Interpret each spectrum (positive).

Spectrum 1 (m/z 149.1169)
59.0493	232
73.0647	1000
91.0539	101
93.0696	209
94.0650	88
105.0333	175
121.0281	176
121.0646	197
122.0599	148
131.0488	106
C7H17O3+; most likely C7H16O3 as [M+H]+. No structure assigned. Estimated probability 0.93. RT 1.7 min.
Assigned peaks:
- 59.0493 C3H7O+ (loss of C4H10O2)
- 73.0647 C4H9O+ (loss of C3H8O2)

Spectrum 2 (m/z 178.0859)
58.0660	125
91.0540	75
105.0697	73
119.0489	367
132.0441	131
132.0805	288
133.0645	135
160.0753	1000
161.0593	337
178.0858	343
Composition C10H12NO2+; not identified further. Estimated probability 1.00. RT 1.8 min.
Ranked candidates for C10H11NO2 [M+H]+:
- 5-Hydroxytryptophol, OCCc1c[nH]c2ccc(O)cc12, p=11%
- 2-(1H-indol-3-yl)ethane-1,1-diol, OC(O)Cc1c[nH]c2ccccc12, p=4%
- none of these, p=85%
Assigned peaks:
- 91.0540 C7H7+ (loss of C3H5NO2)
- 105.0697 C8H9+ (loss of C2H3NO2)
- 119.0489 C8H7O+ (loss of C2H5NO)
- 132.0441 C8H6NO+ (loss of C2H6O)
- 132.0805 C9H10N+ (loss of CH2O2)
- 133.0645 C9H9O+ (loss of CH3NO)
- 160.0753 C10H10NO+ (loss of H2O)
- 161.0593 C10H9O2+ (loss of NH3)
- 178.0858 C10H12NO2+ (precursor)

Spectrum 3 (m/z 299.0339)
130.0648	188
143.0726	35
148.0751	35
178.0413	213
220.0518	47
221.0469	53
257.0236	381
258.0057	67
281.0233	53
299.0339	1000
Composition C13H13Cl2N2O2+; not identified further. Estimated probability 0.93. RT 1.8 min.
Assigned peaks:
- 130.0648 C9H8N+
- 148.0751 C9H10NO+
- 178.0413 C10H9ClN+
- 220.0518 C12H11ClNO+ (loss of CH2ClNO)
- 221.0469 C11H10ClN2O+ (loss of C2H3ClO)
- 257.0236 C11H11Cl2N2O+ (loss of C2H2O)
- 281.0233 C13H11Cl2N2O+ (loss of H2O)
- 299.0339 C13H13Cl2N2O2+ (precursor)

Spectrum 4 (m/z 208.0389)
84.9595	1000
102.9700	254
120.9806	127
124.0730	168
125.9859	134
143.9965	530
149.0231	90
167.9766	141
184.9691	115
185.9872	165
Not annotated. RT 1.8 min.

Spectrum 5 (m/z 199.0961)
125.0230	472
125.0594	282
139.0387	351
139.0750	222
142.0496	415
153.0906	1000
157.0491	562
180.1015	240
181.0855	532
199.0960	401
C10H15O4+; most likely C10H14O4 as [M+H]+. No structure assigned. Estimated probability 0.99. RT 1.8 min.
Assigned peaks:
- 125.0230 C6H5O3+ (loss of C4H10O)
- 125.0594 C7H9O2+ (loss of C3H6O2)
- 139.0387 C7H7O3+ (loss of C3H8O)
- 139.0750 C8H11O2+ (loss of C2H4O2)
- 153.0906 C9H13O2+ (loss of CH2O2)
- 157.0491 C7H9O4+ (loss of C3H6)
- 181.0855 C10H13O3+ (loss of H2O)
- 199.0960 C10H15O4+ (precursor)

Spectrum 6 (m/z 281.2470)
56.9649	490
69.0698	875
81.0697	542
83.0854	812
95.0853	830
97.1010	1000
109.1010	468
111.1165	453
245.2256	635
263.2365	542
Composition C18H33O2+; not identified further. Estimated probability 1.00. RT 2.0 min.
Assigned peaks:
- 69.0698 C5H9+
- 81.0697 C6H9+
- 83.0854 C6H11+
- 95.0853 C7H11+
- 97.1010 C7H13+
- 109.1010 C8H13+
- 111.1165 C8H15+
- 245.2256 C18H29+ (loss of 2 H2O)
- 263.2365 C18H31O+ (loss of H2O)

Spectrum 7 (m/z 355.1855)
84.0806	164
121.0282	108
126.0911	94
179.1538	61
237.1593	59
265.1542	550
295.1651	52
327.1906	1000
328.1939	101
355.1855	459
Composition C17H27N2O6+; not identified further. Estimated probability 0.99. RT 2.1 min.
Assigned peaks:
- 84.0806 C5H10N+
- 121.0282 C7H5O2+
- 126.0911 C7H12NO+
- 179.1538 C11H19N2+
- 237.1593 C13H21N2O2+
- 265.1542 C14H21N2O3+ (loss of C3H6O3)
- 295.1651 C15H23N2O4+ (loss of C2H4O2)
- 327.1906 C16H27N2O5+ (loss of CO)
- 355.1855 C17H27N2O6+ (precursor)

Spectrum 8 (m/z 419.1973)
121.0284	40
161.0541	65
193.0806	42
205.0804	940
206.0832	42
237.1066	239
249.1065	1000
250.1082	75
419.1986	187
Unknown. RT 2.2 min.

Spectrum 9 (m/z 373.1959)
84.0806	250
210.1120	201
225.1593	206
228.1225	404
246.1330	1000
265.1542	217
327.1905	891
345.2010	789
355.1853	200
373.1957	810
Composition C17H29N2O7+; not identified further. Estimated probability 0.99. RT 2.2 min.
Assigned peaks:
- 84.0806 C5H10N+
- 210.1120 C11H16NO3+
- 225.1593 C12H21N2O2+
- 228.1225 C11H18NO4+
- 246.1330 C11H20NO5+
- 265.1542 C14H21N2O3+
- 327.1905 C16H27N2O5+ (loss of CH2O2)
- 345.2010 C16H29N2O6+ (loss of CO)
- 355.1853 C17H27N2O6+ (loss of H2O)
- 373.1957 C17H29N2O7+ (precursor)

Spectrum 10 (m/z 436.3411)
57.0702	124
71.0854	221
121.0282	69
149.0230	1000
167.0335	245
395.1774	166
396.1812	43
C26H46NO4+; most likely C26H42O4 as [M+NH4]+. No structure assigned. Estimated probability 0.91. RT 2.2 min.
Ranked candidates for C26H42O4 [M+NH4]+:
- Dinonyl phthalate, CCCCCCCCCOC(=O)c1ccccc1C(=O)OCCCCCCCCC, p=11%
- Octyl decyl phthalate, CCCCCCCCCCOC(=O)c1ccccc1C(=O)OCCCCCCCC, p=5%
- 1-O-heptyl 2-O-undecyl benzene-1,2-dicarboxylate, CCCCCCCCCCCOC(=O)c1ccccc1C(=O)OCCCCCCC, p=4%
- bis(2-ethylheptyl) benzene-1,2-dicarboxylate, CCCCCC(CC)COC(=O)c1ccccc1C(=O)OCC(CC)CCCCC, p=3%
- none of these, p=77%
Assigned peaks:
- 57.0702 C4H9+
- 71.0854 C5H11+
- 121.0282 C7H5O2+
- 149.0230 C8H5O3+
- 167.0335 C8H7O4+

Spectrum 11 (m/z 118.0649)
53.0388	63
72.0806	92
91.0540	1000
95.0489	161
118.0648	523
Composition C8H8N+; not identified further. Estimated probability 0.90. RT 2.2 min.
Assigned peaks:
- 53.0388 C4H5+ (loss of C4H3N)
- 91.0540 C7H7+ (loss of HCN)
- 118.0648 C8H8N+ (precursor)

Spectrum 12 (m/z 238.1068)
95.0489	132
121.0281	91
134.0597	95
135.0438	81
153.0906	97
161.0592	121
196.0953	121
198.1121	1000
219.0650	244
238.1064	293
Composition C12H16NO4+; not identified further. Estimated probability 0.98. RT 2.2 min.
Assigned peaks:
- 95.0489 C6H7O+
- 121.0281 C7H5O2+
- 134.0597 C8H8NO+
- 135.0438 C8H7O2+
- 153.0906 C9H13O2+ (loss of C3H3NO2)
- 161.0592 C10H9O2+ (loss of C2H7NO2)
- 238.1064 C12H16NO4+ (precursor)

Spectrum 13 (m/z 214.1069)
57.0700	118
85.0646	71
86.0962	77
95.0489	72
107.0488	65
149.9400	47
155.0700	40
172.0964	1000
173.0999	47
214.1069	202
Composition C10H16NO4+; not identified further. Estimated probability 1.00. RT 2.2 min.
Assigned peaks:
- 57.0700 C4H9+
- 85.0646 C5H9O+
- 86.0962 C5H12N+
- 95.0489 C6H7O+
- 107.0488 C7H7O+
- 155.0700 C8H11O3+ (loss of C2H5NO)
- 172.0964 C8H14NO3+ (loss of C2H2O)
- 214.1069 C10H16NO4+ (precursor)

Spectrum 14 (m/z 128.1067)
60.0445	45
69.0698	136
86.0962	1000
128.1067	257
Composition C7H14NO+; not identified further. Estimated probability 1.00. RT 2.2 min.
Ranked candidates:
- 3-Amino-5-methylhexanoic acid, CC(C)CC(N)CC(=O)O as [M+H-H2O]+, p=24%
- 4-butylazetidin-2-one, CCCCC1CC(=O)N1 as [M+H]+, p=5%
- 3-Amino-4-methylhexanoic acid, CCC(C)C(N)CC(=O)O as [M+H-H2O]+, p=4%
- 4-(2-methylpropyl)azetidin-2-one, CC(C)CC1CC(=O)N1 as [M+H]+, p=3%
- none of these, p=64%
Assigned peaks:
- 60.0445 C2H6NO+ (loss of C5H8)
- 69.0698 C5H9+ (loss of C2H5NO)
- 86.0962 C5H12N+ (loss of C2H2O)
- 128.1067 C7H14NO+ (precursor)

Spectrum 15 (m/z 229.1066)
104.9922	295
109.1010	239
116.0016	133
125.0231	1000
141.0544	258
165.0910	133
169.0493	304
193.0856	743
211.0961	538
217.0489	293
C11H17O5+; most likely C11H16O5 as [M+H]+. No structure assigned. Estimated probability 0.81. RT 2.3 min.
Assigned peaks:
- 109.1010 C8H13+
- 125.0231 C6H5O3+
- 141.0544 C7H9O3+ (loss of C4H8O2)
- 165.0910 C10H13O2+ (loss of CH2O2 + H2O)
- 169.0493 C8H9O4+ (loss of C3H8O)
- 193.0856 C11H13O3+ (loss of 2 H2O)
- 211.0961 C11H15O4+ (loss of H2O)

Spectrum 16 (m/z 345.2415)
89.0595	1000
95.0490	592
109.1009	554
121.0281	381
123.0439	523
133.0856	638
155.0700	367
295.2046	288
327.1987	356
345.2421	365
Composition C22H33O3+; not identified further. Likely class: Prenol lipids. Estimated probability 1.00. RT 2.3 min.
Assigned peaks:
- 95.0490 C6H7O+
- 109.1009 C8H13+
- 121.0281 C7H5O2+
- 123.0439 C7H7O2+
- 155.0700 C8H11O3+
- 295.2046 C21H27O+ (loss of CH6O2)
- 345.2421 C22H33O3+ (precursor)

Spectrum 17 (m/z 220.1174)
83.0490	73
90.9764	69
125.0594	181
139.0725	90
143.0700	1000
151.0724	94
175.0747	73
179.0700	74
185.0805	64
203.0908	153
C9H18NO5+; most likely C9H14O5 as [M+NH4]+. No structure assigned. Estimated probability 0.97. RT 2.4 min.
Assigned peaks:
- 83.0490 C5H7O+
- 125.0594 C7H9O2+ (loss of C2H9NO3)
- 143.0700 C7H11O3+ (loss of C2H7NO2)
- 185.0805 C9H13O4+ (loss of H2O + NH3)
- 203.0908 C9H15O5+ (loss of NH3)

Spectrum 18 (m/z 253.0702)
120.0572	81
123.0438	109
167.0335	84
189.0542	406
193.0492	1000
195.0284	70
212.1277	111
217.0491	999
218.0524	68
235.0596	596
C12H13O6+; most likely C12H12O6 as [M+H]+. No structure assigned. Estimated probability 0.99. RT 2.4 min.
Ranked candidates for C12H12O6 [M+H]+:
- CC1(O)CC(=O)c2c(CC(=O)O)cc(O)cc2O1 (in silico), p=12%
- none of these, p=88%
Assigned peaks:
- 123.0438 C7H7O2+
- 167.0335 C8H7O4+ (loss of C4H6O2)
- 189.0542 C11H9O3+ (loss of CH2O2 + H2O)
- 193.0492 C10H9O4+ (loss of C2H4O2)
- 195.0284 C9H7O5+ (loss of C3H6O)
- 217.0491 C12H9O4+ (loss of 2 H2O)
- 235.0596 C12H11O5+ (loss of H2O)

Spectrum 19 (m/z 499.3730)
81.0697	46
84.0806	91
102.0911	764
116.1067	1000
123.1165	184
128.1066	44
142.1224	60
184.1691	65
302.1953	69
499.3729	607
C27H51N2O6+; most likely C27H50N2O6 as [M+H]+. No structure assigned. Estimated probability 0.97. RT 2.4 min.
Assigned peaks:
- 81.0697 C6H9+
- 84.0806 C5H10N+
- 102.0911 C5H12NO+
- 116.1067 C6H14NO+
- 123.1165 C9H15+
- 128.1066 C7H14NO+
- 142.1224 C8H16NO+
- 184.1691 C11H22NO+
- 302.1953 C15H28NO5+
- 499.3729 C27H51N2O6+ (precursor)

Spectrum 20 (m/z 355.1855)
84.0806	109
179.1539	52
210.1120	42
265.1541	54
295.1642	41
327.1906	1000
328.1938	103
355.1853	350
Composition C17H27N2O6+; not identified further. Estimated probability 0.99. RT 2.4 min.
Assigned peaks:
- 84.0806 C5H10N+
- 179.1539 C11H19N2+
- 210.1120 C11H16NO3+
- 265.1541 C14H21N2O3+ (loss of C3H6O3)
- 295.1642 C15H23N2O4+ (loss of C2H4O2)
- 327.1906 C16H27N2O5+ (loss of CO)
- 355.1853 C17H27N2O6+ (precursor)

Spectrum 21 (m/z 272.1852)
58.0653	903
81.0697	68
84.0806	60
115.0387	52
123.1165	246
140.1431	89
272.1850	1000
C14H26NO4+; most likely C14H25NO4 as [M+H]+. No structure assigned. Likely class: Fatty Acyls. Estimated probability 0.98. RT 2.4 min.
Ranked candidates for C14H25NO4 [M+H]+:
- COC(=O)CCC(=O)OC1CC(C)(C)NC(C)(C)C1, p=25%
- CC1(C)CC(OC(=O)CCCC(=O)O)CC(C)(C)N1, p=23%
- CC(CC(=O)OC1CC(C)(C)NC(C)(C)C1)C(=O)O, p=4%
- none of these, p=48%
Assigned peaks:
- 58.0653 C3H8N+
- 81.0697 C6H9+
- 84.0806 C5H10N+
- 115.0387 C5H7O3+
- 123.1165 C9H15+
- 140.1431 C9H18N+
- 272.1850 C14H26NO4+ (precursor)

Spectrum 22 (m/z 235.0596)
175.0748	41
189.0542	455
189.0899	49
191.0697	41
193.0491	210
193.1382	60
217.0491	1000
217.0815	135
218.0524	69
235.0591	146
Composition C12H11O5+; not identified further. Estimated probability 1.00. RT 2.4 min.
Assigned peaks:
- 189.0542 C11H9O3+ (loss of CH2O2)
- 191.0697 C11H11O3+ (loss of CO2)
- 193.0491 C10H9O4+ (loss of C2H2O)
- 217.0491 C12H9O4+ (loss of H2O)
- 235.0591 C12H11O5+ (precursor)

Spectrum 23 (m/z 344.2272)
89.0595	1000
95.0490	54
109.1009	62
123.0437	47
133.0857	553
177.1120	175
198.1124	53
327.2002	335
Best structure, with high confidence: heptaethylene glycol, OCCOCCOCCOCCOCCOCCOCCO (C14H30O8, [M+NH4]+). Estimated probability 0.94. RT 2.4 min.
Ranked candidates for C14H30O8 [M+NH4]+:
- heptaethylene glycol, OCCOCCOCCOCCOCCOCCOCCO, p=94%
- none of these, p=6%
Assigned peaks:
- 89.0595 C4H9O2+ (*CCOCCO)
- 95.0490 C6H7O+
- 109.1009 C8H13+
- 123.0437 C7H7O2+
- 133.0857 C6H13O3+ (*CCOCCOCCO)
- 177.1120 C8H17O4+ (*CCOCCOCCOCCO)
- 327.2002 C14H31O8+ (loss of NH3)

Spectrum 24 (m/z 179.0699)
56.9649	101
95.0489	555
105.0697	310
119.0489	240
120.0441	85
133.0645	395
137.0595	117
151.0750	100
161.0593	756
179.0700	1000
C10H11O3+; most likely C10H10O3 as [M+H]+. No structure assigned. Estimated probability 0.86. RT 2.4 min.
Assigned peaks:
- 95.0489 C6H7O+ (loss of C4H4O2)
- 105.0697 C8H9+ (loss of C2H2O3)
- 119.0489 C8H7O+ (loss of C2H4O2)
- 133.0645 C9H9O+ (loss of CH2O2)
- 137.0595 C8H9O2+ (loss of C2H2O)
- 151.0750 C9H11O2+ (loss of CO)
- 161.0593 C10H9O2+ (loss of H2O)
- 179.0700 C10H11O3+ (precursor)

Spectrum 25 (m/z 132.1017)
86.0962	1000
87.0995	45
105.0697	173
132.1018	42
C6H14NO2+; most likely C6H13NO2 as [M+H]+. No structure assigned. Estimated probability 1.00. RT 2.5 min.
Ranked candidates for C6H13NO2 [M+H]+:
- Leucine, CC(C)CC(N)C(=O)O, p=15%
- Isoleucine, CCC(C)C(N)C(=O)O, p=4%
- Norleucine, CCCCC(N)C(=O)O, p=4%
- none of these, p=77%
Assigned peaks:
- 86.0962 C5H12N+ (loss of CH2O2)
- 132.1018 C6H14NO2+ (precursor)

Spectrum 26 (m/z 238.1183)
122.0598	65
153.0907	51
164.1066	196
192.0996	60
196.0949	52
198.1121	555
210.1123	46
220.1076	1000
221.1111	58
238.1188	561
Ion formula probably C11H16N3O3+. Estimated probability 0.51. RT 2.5 min.
Assigned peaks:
- 122.0598 C7H8NO+
- 153.0907 C9H13O2+ (loss of C2H3N3O)
- 164.1066 C10H14NO+ (loss of CH2N2O2)
- 198.1121 C10H16NO3+ (loss of CN2)
- 220.1076 C11H14N3O2+ (loss of H2O)
- 238.1188 C11H16N3O3+ (precursor)

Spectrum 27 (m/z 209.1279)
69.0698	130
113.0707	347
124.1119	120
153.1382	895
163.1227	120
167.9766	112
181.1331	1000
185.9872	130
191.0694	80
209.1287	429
Composition C11H17N2O2+; not identified further. Estimated probability 0.96. RT 2.5 min.
Assigned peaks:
- 69.0698 C5H9+
- 113.0707 C5H9N2O+ (loss of C6H8O)
- 124.1119 C8H14N+ (loss of C3H3NO2)
- 153.1382 C9H17N2+ (loss of C2O2)
- 163.1227 C10H15N2+ (loss of CH2O2)
- 181.1331 C10H17N2O+ (loss of CO)
- 209.1287 C11H17N2O2+ (precursor)

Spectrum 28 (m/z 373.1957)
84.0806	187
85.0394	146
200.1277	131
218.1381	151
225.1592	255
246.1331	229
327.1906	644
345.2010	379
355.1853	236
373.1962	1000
Composition C17H29N2O7+; not identified further. Estimated probability 0.99. RT 2.5 min.
Assigned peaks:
- 84.0806 C5H10N+
- 85.0394 C3H5N2O+
- 200.1277 C10H18NO3+
- 218.1381 C10H20NO4+
- 225.1592 C12H21N2O2+
- 246.1331 C11H20NO5+
- 327.1906 C16H27N2O5+ (loss of CH2O2)
- 345.2010 C16H29N2O6+ (loss of CO)
- 355.1853 C17H27N2O6+ (loss of H2O)
- 373.1962 C17H29N2O7+ (precursor)

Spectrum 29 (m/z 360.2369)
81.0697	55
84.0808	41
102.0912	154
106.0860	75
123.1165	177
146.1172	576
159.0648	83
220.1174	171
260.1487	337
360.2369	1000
C18H34NO6+; most likely C18H33NO6 as [M+H]+. No structure assigned. Estimated probability 0.98. RT 2.6 min.
Ranked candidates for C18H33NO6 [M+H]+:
- COC(=O)CCC(=O)OCCOCCN1C(C)(C)CC(O)CC1(C)C (in silico), p=13%
- COC(=O)CCC(=O)OC1CC(C)(C)N(OCC(C)(C)O)C(C)(C)C1, p=7%
- none of these, p=80%
Assigned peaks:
- 81.0697 C6H9+
- 84.0808 C5H10N+
- 102.0912 C5H12NO+
- 106.0860 C4H12NO2+
- 123.1165 C9H15+
- 146.1172 C7H16NO2+
- 159.0648 C7H11O4+
- 220.1174 C9H18NO5+
- 260.1487 C12H22NO5+
- 360.2369 C18H34NO6+ (precursor)

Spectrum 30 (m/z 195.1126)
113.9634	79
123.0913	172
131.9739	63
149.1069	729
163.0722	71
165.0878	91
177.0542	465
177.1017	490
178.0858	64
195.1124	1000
Composition C10H15N2O2+; not identified further. Estimated probability 0.99. RT 2.6 min.
Ranked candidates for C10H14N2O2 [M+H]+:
- 3-ethyl-4-(1H-imidazol-5-ylmethyl)oxolan-2-one, CCC1C(=O)OCC1Cc1cnc[nH]1, p=11%
- Laccarin, CC(O)=C1C(O)=NC2C1=NCCC2C, p=7%
- 3-(4,5,6,7-tetrahydro-1H-benzimidazol-2-yl)propanoic acid, O=C(O)CCc1nc2c([nH]1)CCCC2, p=4%
- none of these, p=78%
Assigned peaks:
- 123.0913 C7H11N2+ (loss of C3H4O2)
- 149.1069 C9H13N2+ (loss of CH2O2)
- 177.1017 C10H13N2O+ (loss of H2O)
- 178.0858 C10H12NO2+ (loss of NH3)
- 195.1124 C10H15N2O2+ (precursor)

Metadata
Source: Alternaria
Mass spectrometer: Q Exactive
Method: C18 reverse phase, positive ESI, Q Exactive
Time: 3 weeks
Extract: ethyl acetate
Material: fungal culture extract
Data set: Chemical and Genetic Fungal Diversity
Keywords: LCMS, ALTERNARIA
